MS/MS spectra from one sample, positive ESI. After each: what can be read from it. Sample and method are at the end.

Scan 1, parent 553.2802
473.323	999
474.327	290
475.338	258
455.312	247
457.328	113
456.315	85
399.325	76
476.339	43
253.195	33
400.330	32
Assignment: Peaks explained: 473.323 C27H46NaO5+, 457.328 C27H46NaO4+, 455.312 C27H44NaO4+. C27H46NaO8S+; most likely C27H46O8S as [M+Na]+. No structure assigned. RT = 4.6 min

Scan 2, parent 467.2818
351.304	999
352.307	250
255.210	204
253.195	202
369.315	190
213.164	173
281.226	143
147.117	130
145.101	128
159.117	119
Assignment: Main product ions: 255.210 C19H27+, 253.195 C19H25+. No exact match. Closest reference: a known compound, CC(CCCC(C)(O)COS(=O)(=O)O)C1CCC2C3C(O)CC4CC(O)CCC4(C)C3CC(O)C12C ([M+H-2H2O]+ 497.2931), shifted by -30.0106 (-CH2O). That gives C26H43O5S+. The scaffold is a hypothesis. RT = 4.9 min

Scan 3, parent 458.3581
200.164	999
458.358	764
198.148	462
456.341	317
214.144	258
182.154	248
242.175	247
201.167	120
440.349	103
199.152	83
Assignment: Fragments: 440.349 C24H46N3O4+, 242.175 C13H24NO3+, 214.144 C11H20NO3+, 200.164 C11H22NO2+, 198.148 C11H20NO2+, 182.154 C11H20NO+. Formula only (level 4): C24H47N3O5, [M+H]+. RT = 3.3 min

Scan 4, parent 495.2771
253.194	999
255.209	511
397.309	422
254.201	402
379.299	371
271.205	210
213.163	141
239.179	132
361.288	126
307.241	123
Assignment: Assigned ions: 397.309 C27H41O2+, 255.209 C19H27+, 253.194 C19H25+. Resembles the [M+H-2H2O]+ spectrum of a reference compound (CC(CCC(CCO)OS(=O)(=O)O)C1CCC2C3C(O)CC4CC(O)CCC4(C)C3CC(O)C12C, m/z 483.2775); the precursor differs by +C. That gives C27H43O6S+. The formula is firmer than the structure. RT = 4.5 min

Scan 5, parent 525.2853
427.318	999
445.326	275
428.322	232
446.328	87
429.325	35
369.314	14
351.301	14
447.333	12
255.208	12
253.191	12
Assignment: C26H46NaO7S+; most likely C26H46O7S as [M+Na]+. No structure assigned. RT = 5.0 min

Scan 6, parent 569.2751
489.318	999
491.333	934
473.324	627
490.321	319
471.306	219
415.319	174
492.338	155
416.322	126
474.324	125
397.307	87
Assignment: C27H46NaO9S+; most likely C27H46O9S as [M+Na]+. No structure assigned. Likely class: Steroids and steroid derivatives. RT = 4.3 min

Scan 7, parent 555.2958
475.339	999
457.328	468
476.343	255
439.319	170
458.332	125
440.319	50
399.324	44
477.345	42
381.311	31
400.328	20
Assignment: Composition C27H48NaO8S+; not identified further. RT = 4.7 min

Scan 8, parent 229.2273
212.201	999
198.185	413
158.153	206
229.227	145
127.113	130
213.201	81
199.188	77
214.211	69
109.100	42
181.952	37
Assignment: Fragment formulas: 212.201 C13H26NO+, 198.185 C12H24NO+, 158.153 C9H20NO+, 109.100 C8H13+. C13H29N2O+; most likely C13H28N2O as [M+H]+. No structure assigned. RT = 3.8 min

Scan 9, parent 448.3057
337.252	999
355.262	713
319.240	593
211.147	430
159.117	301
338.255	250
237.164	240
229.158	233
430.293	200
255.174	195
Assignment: Peaks explained: 355.262 C24H35O2+, 337.252 C24H33O+, 319.240 C24H31+, 211.147 C16H19+. Composition C26H42NO5+; not identified further. Likely class: Steroids and steroid derivatives. RT = 4.7 min

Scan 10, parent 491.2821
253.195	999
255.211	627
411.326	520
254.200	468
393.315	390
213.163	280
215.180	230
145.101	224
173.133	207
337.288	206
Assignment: Composition C28H43O5S+; not identified further. This ion alone may not settle the call. RT = 4.8 min

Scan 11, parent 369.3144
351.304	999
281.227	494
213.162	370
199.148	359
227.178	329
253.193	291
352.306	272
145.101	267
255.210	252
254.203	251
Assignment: Fragments: 351.304 C26H39+, 281.227 C21H29+. C26H41O+; most likely C26H44O3 as [M+H-2H2O]+. No structure assigned. Likely class: Steroids and steroid derivatives. RT = 4.9 min.
Candidates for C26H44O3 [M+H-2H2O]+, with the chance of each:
0.20 C=C(C)CCC(C)C1CCC2C3C(O)CC4CC(O)CCC4(C)C3CC(O)C12C
0.11 C=CCCCC(C)C1CCC2C3C(O)CC4CC(O)CCC4(C)C3CC(O)C12C (in silico)
0.69 not listed

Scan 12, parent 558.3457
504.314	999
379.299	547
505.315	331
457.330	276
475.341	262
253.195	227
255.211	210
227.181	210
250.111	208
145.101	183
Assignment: Assigned ions: 504.314 C29H46NO4S+, 475.341 C29H47O5+, 457.330 C29H45O4+, 379.299 C27H39O+, 255.211 C19H27+, 253.195 C19H25+. Composition C29H52NO7S+; not identified further. Likely class: Steroids and steroid derivatives. RT = 4.7 min

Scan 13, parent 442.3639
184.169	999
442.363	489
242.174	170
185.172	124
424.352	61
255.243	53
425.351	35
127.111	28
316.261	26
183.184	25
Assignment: Assigned ions: 424.352 C24H46N3O3+, 255.243 C15H31N2O+, 242.174 C13H24NO3+, 184.169 C11H22NO+. Ion C24H48N3O4+; neutral C24H47N3O4, RDBE 3; structure open. RT = 4.2 min

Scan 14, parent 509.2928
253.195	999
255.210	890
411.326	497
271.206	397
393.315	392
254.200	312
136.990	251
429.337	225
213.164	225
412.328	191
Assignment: Main product ions: 255.210 C19H27+, 253.195 C19H25+. Level 3: related to the [M+H-2H2O]+ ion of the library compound, CC(CCC(CCO)OS(=O)(=O)O)C1CCC2C3C(O)CC4CC(O)CCC4(C)C3CC(O)C12C, with +C2H2 (+26.0157 Da). Ion formula C28H45O6S+. Probably C2H2 more (two carbons and a double bond); the site is not known. The formula is firmer than the structure. RT = 4.8 min

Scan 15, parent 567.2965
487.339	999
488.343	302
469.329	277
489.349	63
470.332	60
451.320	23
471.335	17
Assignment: Fragment formulas: 487.339 C28H48NaO5+, 469.329 C28H46NaO4+. C28H48NaO8S+; most likely C28H48O8S as [M+Na]+. No structure assigned. Likely class: Steroids and steroid derivatives. RT = 4.8 min

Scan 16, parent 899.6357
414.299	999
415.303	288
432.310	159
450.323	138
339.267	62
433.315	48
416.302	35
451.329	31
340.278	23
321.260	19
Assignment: Fragments: 432.310 C26H42NO4+, 414.299 C26H40NO3+, 339.267 C24H35O+. Composition C52H87N2O10+; not identified further. Likely class: Steroids and steroid derivatives. RT = 5.1 min.
Candidates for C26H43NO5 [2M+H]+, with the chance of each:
0.30 Glycoursodeoxycholic acid, CC(CCC(=O)NCC(=O)O)C1CCC2C3C(O)CC4CC(O)CCC4(C)C3CCC12C
0.06 glycodeoxycholic acid, CC(CCC(=O)NCC(=O)O)C1CCC2C3CCC4CC(O)CCC4(C)C3CC(O)C12C
0.05 Glycohyodeoxycholic acid, CC(CCC(=O)NCC(=O)O)C1CCC2C3CC(O)C4CC(O)CCC4(C)C3CCC12C
0.59 not listed

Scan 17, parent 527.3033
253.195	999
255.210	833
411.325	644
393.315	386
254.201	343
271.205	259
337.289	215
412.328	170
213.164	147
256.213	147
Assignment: Assigned ions: 271.205 C19H27O+, 255.210 C19H27+, 253.195 C19H25+. Composition C28H47O7S+; not identified further. Likely class: Steroids and steroid derivatives. RT = 4.8 min

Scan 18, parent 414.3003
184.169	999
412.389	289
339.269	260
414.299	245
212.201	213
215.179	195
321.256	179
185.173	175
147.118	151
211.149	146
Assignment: Fragments: 339.269 C24H35O+, 215.179 C16H23+, 212.201 C13H26NO+, 184.169 C11H22NO+. Composition C26H40NO3+; not identified further. Possibly formed in the source. RT = 5.0 min

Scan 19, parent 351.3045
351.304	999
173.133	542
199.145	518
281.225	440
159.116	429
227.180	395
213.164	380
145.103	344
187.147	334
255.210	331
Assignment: Main product ions: 281.225 C21H29+, 213.164 C16H21+, 173.133 C13H17+, 159.116 C12H15+. Composition C26H39+; not identified further. Likely class: Steroids and steroid derivatives. RT = 4.9 min

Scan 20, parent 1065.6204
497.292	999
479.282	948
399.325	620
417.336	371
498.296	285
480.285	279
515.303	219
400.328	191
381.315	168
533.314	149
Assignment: Assigned ions: 497.292 C27H45O6S+, 479.282 C27H43O5S+, 399.325 C27H43O2+. Composition C54H97O16S2+; not identified further. RT = 4.6 min

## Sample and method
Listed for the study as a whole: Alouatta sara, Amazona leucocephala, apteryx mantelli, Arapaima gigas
Instrument: maXis
This injection: order: anura; method: positive ESI, C18, maXis qTOF; extract: methanol (100%); material: gall bladder
Title: BileAcid - AnimalExtracts 88 positive
Tags: bile acid, animal extract
Repository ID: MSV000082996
